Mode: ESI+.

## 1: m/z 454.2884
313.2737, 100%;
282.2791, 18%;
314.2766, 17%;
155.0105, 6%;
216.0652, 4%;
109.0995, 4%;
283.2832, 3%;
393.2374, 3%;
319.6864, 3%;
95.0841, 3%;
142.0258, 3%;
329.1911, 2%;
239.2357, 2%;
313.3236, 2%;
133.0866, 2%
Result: LPE 16:0, C21H44NO7P, [M+H]+; lysophosphatidylethanolamine by its class-specific fragments. Branching and the place of the chain on the backbone are not determined. tR 10.7 min.
Peak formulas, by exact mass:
  282.2791 C18H36NO+
  313.2737 C19H37O3+

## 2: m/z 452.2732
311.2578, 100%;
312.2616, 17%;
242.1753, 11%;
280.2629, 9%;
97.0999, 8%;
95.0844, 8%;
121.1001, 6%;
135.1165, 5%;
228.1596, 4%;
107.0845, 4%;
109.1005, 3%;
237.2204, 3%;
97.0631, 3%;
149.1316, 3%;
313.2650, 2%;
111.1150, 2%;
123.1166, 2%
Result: lysophosphatidylethanolamine; LPE 16:1; C21H42NO7P; [M+H]+. tR 9.6 min.
Peak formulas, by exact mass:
  95.0844 C7H11+
  97.0999 C7H13+
  121.1001 C9H13+
  135.1165 C10H15+
  228.1596 C12H22NO3+
  242.1753 C13H24NO3+
  280.2629 C18H34NO+
  311.2578 C19H35O3+

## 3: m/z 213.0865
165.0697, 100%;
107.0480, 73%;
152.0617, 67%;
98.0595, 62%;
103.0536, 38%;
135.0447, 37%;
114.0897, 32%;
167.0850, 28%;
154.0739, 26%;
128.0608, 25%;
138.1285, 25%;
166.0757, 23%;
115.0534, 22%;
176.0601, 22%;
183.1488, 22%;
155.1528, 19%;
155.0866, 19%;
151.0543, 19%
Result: Composition C14H13O2+; not identified further. tR 9.2 min.
Peak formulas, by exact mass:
  103.0536 C8H7+
  107.0480 C7H7O+
  115.0534 C9H7+ (loss of C5H6O2)
  135.0447 C8H7O2+ (loss of C6H6)
  151.0543 C12H7+ (loss of C2H6O2)
  165.0697 C13H9+ (loss of CH4O2)
  167.0850 C13H11+ (loss of CH2O2)

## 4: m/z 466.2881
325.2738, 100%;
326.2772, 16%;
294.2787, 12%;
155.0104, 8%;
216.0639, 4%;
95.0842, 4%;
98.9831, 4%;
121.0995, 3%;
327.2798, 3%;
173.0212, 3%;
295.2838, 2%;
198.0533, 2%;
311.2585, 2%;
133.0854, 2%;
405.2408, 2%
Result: [M+H]+ of LPE 17:1, C22H44NO7P (rule-based lipid annotation). The chain is known only by its carbons and double bonds. tR 10.4 min.
Peak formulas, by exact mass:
  95.0842 C7H11+
  98.9831 H4O4P+
  294.2787 C19H36NO+
  325.2738 C20H37O3+

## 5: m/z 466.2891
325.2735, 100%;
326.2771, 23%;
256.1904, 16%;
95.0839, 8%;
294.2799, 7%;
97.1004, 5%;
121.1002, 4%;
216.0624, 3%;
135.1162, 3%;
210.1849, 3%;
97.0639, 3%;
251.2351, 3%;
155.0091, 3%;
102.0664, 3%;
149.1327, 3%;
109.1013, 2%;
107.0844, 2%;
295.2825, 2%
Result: LPE 17:1, C22H44NO7P, [M+H]+; lysophosphatidylethanolamine by its class-specific fragments. Double-bond position and branching are not determined. tR 10.2 min.
Peak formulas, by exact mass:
  95.0839 C7H11+
  97.1004 C7H13+
  256.1904 C14H26NO3+
  294.2799 C19H36NO+
  325.2735 C20H37O3+

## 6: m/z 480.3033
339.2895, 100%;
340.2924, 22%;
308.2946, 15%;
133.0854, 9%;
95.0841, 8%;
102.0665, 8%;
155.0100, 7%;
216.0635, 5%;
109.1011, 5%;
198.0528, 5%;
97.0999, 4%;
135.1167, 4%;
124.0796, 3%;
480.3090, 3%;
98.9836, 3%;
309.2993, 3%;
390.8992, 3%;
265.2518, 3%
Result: Fragments are those of a lysophosphatidylethanolamine. Mass fits LPE 18:1, C23H46NO7P, as [M+H]+. tR 10.8 min.
Peak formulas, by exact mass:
  95.0841 C7H11+
  97.0999 C7H13+
  109.1011 C8H13+
  133.0854 C6H13O3+
  308.2946 C20H38NO+
  339.2895 C21H39O3+
  480.3090 C23H47NO7P+ precursor

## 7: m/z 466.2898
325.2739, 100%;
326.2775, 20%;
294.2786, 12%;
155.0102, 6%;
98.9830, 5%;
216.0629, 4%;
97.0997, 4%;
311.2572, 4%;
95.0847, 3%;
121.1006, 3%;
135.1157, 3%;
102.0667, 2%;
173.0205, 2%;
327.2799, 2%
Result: [M+H]+ of LPE 17:1, C22H44NO7P (rule-based lipid annotation). tR 10.5 min.
Peak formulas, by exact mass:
  98.9830 H4O4P+
  294.2786 C19H36NO+
  325.2739 C20H37O3+

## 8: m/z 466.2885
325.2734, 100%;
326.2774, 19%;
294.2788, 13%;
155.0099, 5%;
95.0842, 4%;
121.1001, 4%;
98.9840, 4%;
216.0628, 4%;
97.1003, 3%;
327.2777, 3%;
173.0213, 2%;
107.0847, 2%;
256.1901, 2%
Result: Fragments are those of a lysophosphatidylethanolamine. Mass fits LPE 17:1, C22H44NO7P, as [M+H]+. tR 10.4 min.
Peak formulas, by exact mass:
  294.2788 C19H36NO+
  325.2734 C20H37O3+

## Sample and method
Organism or sample type: Photorhabdus or Xenorhabdus
Acquired on: impact
Preparation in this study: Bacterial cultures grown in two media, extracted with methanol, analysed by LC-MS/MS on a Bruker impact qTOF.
Method: Bruker impact qTOF LC-MS/MS
Material: bacterial culture extract
Extract: methanol
Dataset: PhotoXeno Thai screen
